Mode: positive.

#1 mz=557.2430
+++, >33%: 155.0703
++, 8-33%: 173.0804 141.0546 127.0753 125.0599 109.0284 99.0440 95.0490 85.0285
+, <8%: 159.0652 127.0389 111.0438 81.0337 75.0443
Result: Ion formula C23H41O15+; adduct and structure open. RT 332 s.
Annotated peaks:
- 173.0804 C8H13O4+
- 159.0652 C7H11O4+
- 155.0703 C8H11O3+
- 141.0546 C7H9O3+
- 127.0753 C7H11O2+
- 127.0389 C6H7O3+
- 125.0599 C7H9O2+
- 111.0438 C6H7O2+
- 109.0284 C6H5O2+
- 99.0440 C5H7O2+
- 95.0490 C6H7O+
- 85.0285 C4H5O2+
- 81.0337 C5H5O+
- 75.0443 C3H7O2+

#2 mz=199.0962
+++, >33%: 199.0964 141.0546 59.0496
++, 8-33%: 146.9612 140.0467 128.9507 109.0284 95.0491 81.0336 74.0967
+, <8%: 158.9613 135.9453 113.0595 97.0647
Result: Ion formula C10H15O4+; adduct and structure open. RT 347 s.
Annotated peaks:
- 199.0964 C10H15O4+ precursor
- 141.0546 C7H9O3+ (C3H6O lost)
- 140.0467 C7H8O3+•
- 113.0595 C6H9O2+ (C4H6O2 lost)
- 109.0284 C6H5O2+ (C4H10O2 lost)
- 97.0647 C6H9O+
- 95.0491 C6H7O+
- 81.0336 C5H5O+
- 59.0496 C3H7O+

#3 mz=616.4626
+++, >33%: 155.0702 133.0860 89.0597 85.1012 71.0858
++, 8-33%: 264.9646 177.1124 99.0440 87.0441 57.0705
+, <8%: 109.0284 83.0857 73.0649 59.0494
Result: Ion C30H66NO11+, likely [M+NH4]+ of C30H62O11; structure open. Class: Organooxygen compounds. RT 350 s.
Possible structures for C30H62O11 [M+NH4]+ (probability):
- CCCCCCCCCCOCCOCCOCCOCCOCCOCCOCCOCCOCCOCCO 48%
- CC(C)CCCCCCCOCCOCCOCCOCCOCCOCCOCCOCCOCCOCCO (in silico) 3%
- other 49%
Annotated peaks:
- 177.1124 C8H17O4+
- 155.0702 C8H11O3+
- 133.0860 C6H13O3+
- 109.0284 C6H5O2+
- 99.0440 C5H7O2+
- 89.0597 C4H9O2+
- 87.0441 C4H7O2+
- 85.1012 C6H13+
- 83.0857 C6H11+
- 73.0649 C4H9O+
- 71.0858 C5H11+
- 59.0494 C3H7O+
- 57.0705 C4H9+

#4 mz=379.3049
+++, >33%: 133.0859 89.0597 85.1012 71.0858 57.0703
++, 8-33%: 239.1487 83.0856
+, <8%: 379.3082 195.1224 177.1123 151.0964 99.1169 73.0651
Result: Ion formula C20H43O6+; adduct and structure open. Class: Organooxygen compounds. RT 354 s.
Annotated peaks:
- 379.3082 C20H43O6+ precursor
- 239.1487 C10H23O6+
- 177.1123 C8H17O4+
- 151.0964 C6H15O4+
- 133.0859 C6H13O3+
- 99.1169 C7H15+
- 89.0597 C4H9O2+
- 85.1012 C6H13+
- 83.0856 C6H11+
- 71.0858 C5H11+
- 57.0703 C4H9+

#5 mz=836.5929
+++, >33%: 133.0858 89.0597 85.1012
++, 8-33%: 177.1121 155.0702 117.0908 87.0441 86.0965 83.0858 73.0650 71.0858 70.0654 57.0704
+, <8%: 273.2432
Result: Ion C40H86NO16+, likely [M+NH4]+ of C40H82O16; structure open. Class: Organooxygen compounds. RT 359 s.
Possible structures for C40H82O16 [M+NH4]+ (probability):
- CCCCCCCCCCOCCOCCOCCOCCOCCOCCOCCOCCOCCOCCOCCOCCOCCOCCOCCO 48%
- other 52%
Annotated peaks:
- 273.2432 C16H33O3+
- 177.1121 C8H17O4+
- 155.0702 C8H11O3+
- 133.0858 C6H13O3+
- 117.0908 C6H13O2+
- 89.0597 C4H9O2+
- 87.0441 C4H7O2+
- 85.1012 C6H13+
- 83.0858 C6H11+
- 73.0650 C4H9O+
- 71.0858 C5H11+
- 57.0704 C4H9+

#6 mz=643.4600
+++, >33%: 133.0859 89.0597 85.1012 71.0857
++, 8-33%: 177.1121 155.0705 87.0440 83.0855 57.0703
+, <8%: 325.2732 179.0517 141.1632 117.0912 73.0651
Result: Ion formula C32H67O12+; adduct and structure open. RT 359 s.
Annotated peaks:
- 177.1121 C8H17O4+
- 155.0705 C8H11O3+
- 133.0859 C6H13O3+
- 117.0912 C6H13O2+
- 89.0597 C4H9O2+
- 87.0440 C4H7O2+
- 85.1012 C6H13+
- 83.0855 C6H11+
- 73.0651 C4H9O+
- 71.0857 C5H11+
- 57.0703 C4H9+

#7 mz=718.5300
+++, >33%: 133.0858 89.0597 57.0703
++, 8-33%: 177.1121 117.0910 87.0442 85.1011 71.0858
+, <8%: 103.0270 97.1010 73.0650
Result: Ion C35H76NO13+, likely [M+NH4]+ of C35H72O13; structure open. Class: Organooxygen compounds. RT 372 s.
Possible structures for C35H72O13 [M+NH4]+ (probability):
- CCCCCCCCCCCOCCOCCOCCOCCOCCOCCOCCOCCOCCOCCOCCOCCO 48%
- other 52%
Annotated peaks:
- 177.1121 C8H17O4+
- 133.0858 C6H13O3+
- 117.0910 C6H13O2+
- 97.1010 C7H13+
- 89.0597 C4H9O2+
- 87.0442 C4H7O2+
- 85.1011 C6H13+
- 73.0650 C4H9O+
- 71.0858 C5H11+
- 57.0703 C4H9+

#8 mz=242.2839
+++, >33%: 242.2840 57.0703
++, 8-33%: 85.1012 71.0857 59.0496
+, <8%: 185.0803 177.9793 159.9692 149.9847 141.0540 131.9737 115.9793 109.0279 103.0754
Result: Ion formula C16H36N+; adduct and structure open. Class: Organonitrogen compounds. RT 374 s.
Annotated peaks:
- 242.2840 C16H36N+ precursor
- 85.1012 C6H13+
- 71.0857 C5H11+
- 57.0703 C4H9+

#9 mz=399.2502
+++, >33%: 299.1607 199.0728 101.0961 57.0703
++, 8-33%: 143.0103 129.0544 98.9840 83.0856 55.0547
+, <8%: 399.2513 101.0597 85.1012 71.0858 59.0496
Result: Tri(butoxyethyl)phosphate, CCCCOCCOP(=O)(OCCOCCCC)OCCOCCCC; C18H39O7P, [M+H]+. No standard was run. Class: Organic phosphoric acids and derivatives. RT 383 s.
Possible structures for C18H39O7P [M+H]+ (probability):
- Tri(butoxyethyl)phosphate, CCCCOCCOP(=O)(OCCOCCCC)OCCOCCCC 97%
- other 3%
Annotated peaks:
- 399.2513 C18H40O7P+ precursor
- 299.1607 C12H28O6P+
- 199.0728 C6H16O5P+
- 143.0103 C2H8O5P+
- 129.0544 C6H9O3+
- 101.0961 C6H13O+
- 101.0597 C5H9O2+
- 98.9840 H4O4P+
- 85.1012 C6H13+
- 83.0856 C6H11+
- 71.0858 C5H11+
- 59.0496 C3H7O+
- 57.0703 C4H9+
- 55.0547 C4H7+

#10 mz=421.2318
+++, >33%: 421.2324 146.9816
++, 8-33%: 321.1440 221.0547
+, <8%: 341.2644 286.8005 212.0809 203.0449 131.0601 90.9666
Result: Ion C18H39NaO7P+, likely [M+Na]+ of C18H39O7P; structure open. Class: Organic phosphoric acids and derivatives. RT 383 s.
Possible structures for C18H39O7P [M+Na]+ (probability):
- Tri(butoxyethyl)phosphate, CCCCOCCOP(=O)(OCCOCCCC)OCCOCCCC 17%
- other 83%
Annotated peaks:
- 421.2324 C18H39NaO7P+ precursor
- 321.1440 C12H27NaO6P+
- 221.0547 C6H15NaO5P+
- 203.0449 C6H13NaO4P+
- 146.9816 C2H5NaO4P+

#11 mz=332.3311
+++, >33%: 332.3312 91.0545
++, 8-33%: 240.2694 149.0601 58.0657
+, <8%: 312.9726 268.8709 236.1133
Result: Benzyl-dimethyl-tetradecylammonium, CCCCCCCCCCCCCC[N+](C)(C)Cc1ccccc1 or a close isomer (C23H42N, [M]+). Class: Benzene and substituted derivatives. RT 396 s.
Possible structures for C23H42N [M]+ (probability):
- Benzyl-dimethyl-tetradecylammonium, CCCCCCCCCCCCCC[N+](C)(C)Cc1ccccc1 93%
- other 7%
Annotated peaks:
- 332.3312 C23H42N+ precursor
- 240.2694 C16H34N+ (C7H8 lost)
- 91.0545 C7H7+
- 58.0657 C3H8N+

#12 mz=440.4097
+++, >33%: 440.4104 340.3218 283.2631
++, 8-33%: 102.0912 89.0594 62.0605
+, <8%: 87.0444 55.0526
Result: Ion C27H54NO3+, likely [M+H]+ of C27H53NO3; structure open. RT 407 s.
Possible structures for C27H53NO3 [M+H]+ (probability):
- CCCCCCCCCCCCCCCC(=O)OCCN1C(C)(C)CC(O)CC1(C)C (in silico) 20%
- other 80%
Annotated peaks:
- 440.4104 C27H54NO3+ precursor
- 340.3218 C21H42NO2+
- 283.2631 C18H35O2+
- 102.0912 C5H12NO+
- 87.0444 C4H7O2+
- 62.0605 C2H8NO+

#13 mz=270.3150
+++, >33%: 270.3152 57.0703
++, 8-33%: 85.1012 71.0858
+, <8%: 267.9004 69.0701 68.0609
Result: Ion formula C18H40N+; adduct and structure open. Class: Organonitrogen compounds. RT 409 s.
Annotated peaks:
- 270.3152 C18H40N+ precursor
- 85.1012 C6H13+
- 71.0858 C5H11+
- 57.0703 C4H9+

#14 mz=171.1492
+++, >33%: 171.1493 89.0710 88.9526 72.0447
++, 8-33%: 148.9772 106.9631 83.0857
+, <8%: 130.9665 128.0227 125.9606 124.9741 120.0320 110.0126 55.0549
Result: Ion formula C9H19N2O+; adduct and structure open. RT 429 s.
Possible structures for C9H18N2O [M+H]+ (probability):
- 3-Cyclohexyl-1,1-dimethylurea, CN(C)C(=O)NC1CCCCC1 37%
- other 63%
Annotated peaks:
- 171.1493 C9H19N2O+ precursor
- 89.0710 C3H9N2O+ (C6H10 lost)
- 83.0857 C6H11+ (C3H8N2O lost)
- 72.0447 C3H6NO+ (C6H13N lost)

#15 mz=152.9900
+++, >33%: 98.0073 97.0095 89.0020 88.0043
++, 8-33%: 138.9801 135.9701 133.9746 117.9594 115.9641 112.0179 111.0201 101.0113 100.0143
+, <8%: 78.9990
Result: No annotation. RT 451 s.

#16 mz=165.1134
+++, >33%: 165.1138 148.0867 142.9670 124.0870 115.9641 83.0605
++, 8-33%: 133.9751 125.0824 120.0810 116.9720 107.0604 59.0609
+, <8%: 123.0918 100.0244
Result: Ion formula C8H13N4+; adduct and structure open. RT 468 s.
Annotated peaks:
- 165.1138 C8H13N4+ precursor
- 148.0867 C8H10N3+ (NH3 lost)
- 125.0824 C5H9N4+ (C3H4 lost)
- 124.0870 C6H10N3+ (C2H3N lost)
- 123.0918 C7H11N2+ (CH2N2 lost)
- 107.0604 C6H7N2+ (C2H6N2 lost)
- 83.0605 C4H7N2+ (C4H6N2 lost)
- 59.0609 C2H7N2+

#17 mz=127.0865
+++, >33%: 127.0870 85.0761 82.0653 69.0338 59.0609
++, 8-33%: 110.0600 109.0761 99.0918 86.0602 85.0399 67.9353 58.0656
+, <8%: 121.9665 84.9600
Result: Ion formula C6H11N2O+; adduct and structure open. RT 504 s.
Annotated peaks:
- 127.0870 C6H11N2O+ precursor
- 110.0600 C6H8NO+ (NH3 lost)
- 109.0761 C6H9N2+ (H2O lost)
- 99.0918 C5H11N2+ (CO lost)
- 86.0602 C4H8NO+ (C2H3N lost)
- 85.0761 C4H9N2+ (C2H2O lost)
- 85.0399 C3H5N2O+ (C3H6 lost)
- 82.0653 C5H8N+ (CH3NO lost)
- 69.0338 C4H5O+ (C2H6N2 lost)
- 59.0609 C2H7N2+ (C4H4O lost)
- 58.0656 C3H8N+ (C3H3NO lost)

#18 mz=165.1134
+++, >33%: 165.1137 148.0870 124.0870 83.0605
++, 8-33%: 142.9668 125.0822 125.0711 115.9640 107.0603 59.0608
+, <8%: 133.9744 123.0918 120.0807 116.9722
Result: Ion formula C8H13N4+; adduct and structure open. RT 511 s.
Annotated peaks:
- 165.1137 C8H13N4+ precursor
- 148.0870 C8H10N3+ (NH3 lost)
- 125.0822 C5H9N4+ (C3H4 lost)
- 124.0870 C6H10N3+ (C2H3N lost)
- 123.0918 C7H11N2+ (CH2N2 lost)
- 107.0603 C6H7N2+ (C2H6N2 lost)
- 83.0605 C4H7N2+ (C4H6N2 lost)
- 59.0608 C2H7N2+

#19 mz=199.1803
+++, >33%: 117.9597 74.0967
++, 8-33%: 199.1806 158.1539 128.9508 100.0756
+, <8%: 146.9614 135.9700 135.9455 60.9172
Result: Ion C11H23N2O+, likely [M+H]+ of C11H22N2O; structure open. Class: Organic carbonic acids and derivatives. RT 521 s.
Possible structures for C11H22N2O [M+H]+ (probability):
- 3-cyclohexyl-1,1-diethylurea, CCN(CC)C(=O)NC1CCCCC1 35%
- other 65%
Annotated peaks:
- 199.1806 C11H23N2O+ precursor
- 158.1539 C9H20NO+ (C2H3N lost)
- 100.0756 C5H10NO+ (C6H13N lost)
- 74.0967 C4H12N+

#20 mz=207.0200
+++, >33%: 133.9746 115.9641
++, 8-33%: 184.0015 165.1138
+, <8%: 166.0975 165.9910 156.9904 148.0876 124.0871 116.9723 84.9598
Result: Unknown. RT 526 s.

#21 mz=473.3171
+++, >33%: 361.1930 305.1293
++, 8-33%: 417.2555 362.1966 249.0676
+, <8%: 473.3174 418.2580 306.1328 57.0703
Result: Ion C29H46O3P+, likely [M+H]+ of C29H45O3P; structure open. RT 530 s.
Possible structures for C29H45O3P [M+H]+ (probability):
- CC(C)(C)c1ccc(OP(C)(=O)Oc2ccc(C(C)(C)C)cc2C(C)(C)C)c(C(C)(C)C)c1 25%
- bis(2,4-ditert-butylphenyl) methyl phosphite, COP(Oc1ccc(C(C)(C)C)cc1C(C)(C)C)Oc1ccc(C(C)(C)C)cc1C(C)(C)C 14%
- Cc1cc(C(C)(C)C)c(OP(O)Oc2ccc(C(C)(C)C)cc2C(C)(C)C)c(C(C)(C)C)c1 11%
- other 50%
Annotated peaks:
- 473.3174 C29H46O3P+ precursor
- 417.2555 C25H38O3P+ (C4H8 lost)
- 361.1930 C21H30O3P+
- 305.1293 C17H22O3P+
- 249.0676 C13H14O3P+
- 57.0703 C4H9+

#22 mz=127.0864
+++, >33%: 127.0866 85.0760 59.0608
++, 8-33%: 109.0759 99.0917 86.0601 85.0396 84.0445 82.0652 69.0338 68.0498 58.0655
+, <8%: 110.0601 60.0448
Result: Ion formula C6H11N2O+; adduct and structure open. RT 534 s.
Annotated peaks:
- 127.0866 C6H11N2O+ precursor
- 110.0601 C6H8NO+ (NH3 lost)
- 109.0759 C6H9N2+ (H2O lost)
- 99.0917 C5H11N2+ (CO lost)
- 86.0601 C4H8NO+ (C2H3N lost)
- 85.0760 C4H9N2+ (C2H2O lost)
- 85.0396 C3H5N2O+ (C3H6 lost)
- 84.0445 C4H6NO+ (C2H5N lost)
- 82.0652 C5H8N+ (CH3NO lost)
- 69.0338 C4H5O+ (C2H6N2 lost)
- 68.0498 C4H6N+ (C2H5NO lost)
- 60.0448 C2H6NO+ (C4H5N lost)
- 59.0608 C2H7N2+ (C4H4O lost)
- 58.0655 C3H8N+ (C3H3NO lost)

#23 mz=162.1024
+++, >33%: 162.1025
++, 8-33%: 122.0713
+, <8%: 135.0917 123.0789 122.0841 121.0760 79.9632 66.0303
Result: Ion formula C9H12N3+; adduct and structure open. RT 569 s.
Annotated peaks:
- 162.1025 C9H12N3+ precursor
- 135.0917 C8H11N2+ (HCN lost)
- 123.0789 C6H9N3+•
- 122.0841 C7H10N2+•
- 122.0713 C6H8N3+ (C3H4 lost)
- 121.0760 C7H9N2+ (C2H3N lost)

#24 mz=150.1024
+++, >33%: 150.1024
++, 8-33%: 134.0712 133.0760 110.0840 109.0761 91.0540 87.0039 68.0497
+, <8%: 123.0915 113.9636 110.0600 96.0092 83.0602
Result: Ion formula C8H12N3+; adduct and structure open. RT 571 s.
Annotated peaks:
- 150.1024 C8H12N3+ precursor
- 134.0712 C7H8N3+ (CH4 lost)
- 133.0760 C8H9N2+ (NH3 lost)
- 123.0915 C7H11N2+ (HCN lost)
- 109.0761 C6H9N2+ (C2H3N lost)
- 91.0540 C7H7+ (CH5N3 lost)
- 83.0602 C4H7N2+ (C4H5N lost)
- 68.0497 C4H6N+ (C4H6N2 lost)

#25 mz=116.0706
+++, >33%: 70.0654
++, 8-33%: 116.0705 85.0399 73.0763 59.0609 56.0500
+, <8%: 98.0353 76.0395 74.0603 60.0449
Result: Proline, O=C(O)C1CCCN1; C5H9NO2, [M+H]+. No standard was run. RT 581 s.
Possible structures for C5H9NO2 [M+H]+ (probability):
- Proline, O=C(O)C1CCCN1 92%
- other 8%
Annotated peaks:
- 116.0705 C5H10NO2+ precursor
- 70.0654 C4H8N+ pyrrolinium (proline/pyrrolidine immonium)
- 60.0449 C2H6NO+ (C3H4O lost)
- 56.0500 C3H6N+ (C2H4O2 lost)

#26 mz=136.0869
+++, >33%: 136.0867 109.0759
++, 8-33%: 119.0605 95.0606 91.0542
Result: Ion formula C7H10N3+; adduct and structure open. RT 582 s.
Annotated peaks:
- 136.0867 C7H10N3+ precursor
- 119.0605 C7H7N2+ (NH3 lost)
- 109.0759 C6H9N2+ (HCN lost)
- 95.0606 C5H7N2+ (C2H3N lost)

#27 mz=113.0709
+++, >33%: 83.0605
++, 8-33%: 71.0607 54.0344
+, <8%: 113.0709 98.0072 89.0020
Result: Ion C5H9N2O+, likely [M+H]+ of C5H8N2O; structure open. RT 583 s.
Annotated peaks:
- 113.0709 C5H9N2O+ precursor
- 83.0605 C4H7N2+ (CH2O lost)
- 71.0607 C3H7N2+ (C2H2O lost)
- 54.0344 C3H4N+ (C2H5NO lost)

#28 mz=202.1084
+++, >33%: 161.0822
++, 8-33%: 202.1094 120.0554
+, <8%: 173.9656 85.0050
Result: Ion formula C10H12N5+; adduct and structure open. RT 612 s.
Annotated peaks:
- 202.1094 C10H12N5+ precursor
- 161.0822 C8H9N4+ (C2H3N lost)
- 120.0554 C6H6N3+ (C4H6N2 lost)

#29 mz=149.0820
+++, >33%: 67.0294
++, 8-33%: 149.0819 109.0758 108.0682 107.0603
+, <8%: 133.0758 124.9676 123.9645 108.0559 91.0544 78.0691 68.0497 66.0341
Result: Ion formula C7H9N4+; adduct and structure open. RT 612 s.
Annotated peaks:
- 149.0819 C7H9N4+ precursor
- 109.0758 C6H9N2+ (CN2 lost)
- 108.0682 C6H8N2+•
- 107.0603 C6H7N2+ (CH2N2 lost)
- 67.0294 C3H3N2+ (C4H6N2 lost)

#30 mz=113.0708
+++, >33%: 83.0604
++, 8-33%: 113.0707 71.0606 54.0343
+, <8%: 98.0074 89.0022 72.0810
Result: Ion formula C5H9N2O+; adduct and structure open. RT 615 s.
Possible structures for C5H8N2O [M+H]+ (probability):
- 2H-pyrimidin-1-ylmethanol, OCN1C=CC=NC1 24%
- N#CCCN1COC1 (in silico) 3%
- other 73%
Annotated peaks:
- 113.0707 C5H9N2O+ precursor
- 83.0604 C4H7N2+ (CH2O lost)
- 71.0606 C3H7N2+ (C2H2O lost)
- 54.0343 C3H4N+ (C2H5NO lost)

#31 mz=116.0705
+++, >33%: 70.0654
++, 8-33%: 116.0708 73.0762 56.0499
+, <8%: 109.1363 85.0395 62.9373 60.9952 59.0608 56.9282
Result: Proline, O=C(O)C1CCCN1; C5H9NO2, [M+H]+. No standard was run. Class: Carboxylic acids and derivatives. RT 615 s.
Possible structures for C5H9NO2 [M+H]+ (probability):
- Proline, O=C(O)C1CCCN1 92%
- other 8%
Annotated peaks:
- 116.0708 C5H10NO2+ precursor
- 70.0654 C4H8N+ pyrrolinium (proline/pyrrolidine immonium)
- 56.0499 C3H6N+ (C2H4O2 lost)

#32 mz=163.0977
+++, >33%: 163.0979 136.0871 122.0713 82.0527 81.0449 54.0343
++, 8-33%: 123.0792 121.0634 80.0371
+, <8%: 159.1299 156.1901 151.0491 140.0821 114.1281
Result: Ion formula C8H11N4+; adduct and structure open. RT 630 s.
Annotated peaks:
- 163.0979 C8H11N4+ precursor
- 136.0871 C7H10N3+ (HCN lost)
- 123.0792 C6H9N3+•
- 122.0713 C6H8N3+ (C2H3N lost)
- 121.0634 C6H7N3+•
- 81.0449 C4H5N2+ (C4H6N2 lost)
- 54.0343 C3H4N+

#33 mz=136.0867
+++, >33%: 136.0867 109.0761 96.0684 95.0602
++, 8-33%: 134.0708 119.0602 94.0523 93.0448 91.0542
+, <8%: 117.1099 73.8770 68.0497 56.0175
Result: Ion formula C7H10N3+; adduct and structure open. RT 651 s.
Annotated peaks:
- 136.0867 C7H10N3+ precursor
- 119.0602 C7H7N2+ (NH3 lost)
- 109.0761 C6H9N2+ (HCN lost)
- 95.0602 C5H7N2+ (C2H3N lost)
- 94.0523 C5H6N2+•
- 93.0448 C5H5N2+ (C2H5N lost)
- 68.0497 C4H6N+ (C3H4N2 lost)

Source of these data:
Organism or sample type: Homo sapiens
Instrument: Q Exactive
Material: saliva
Time: 12:00 h
Extract: 80% methanol
Project: SEED - Saliva Dataset
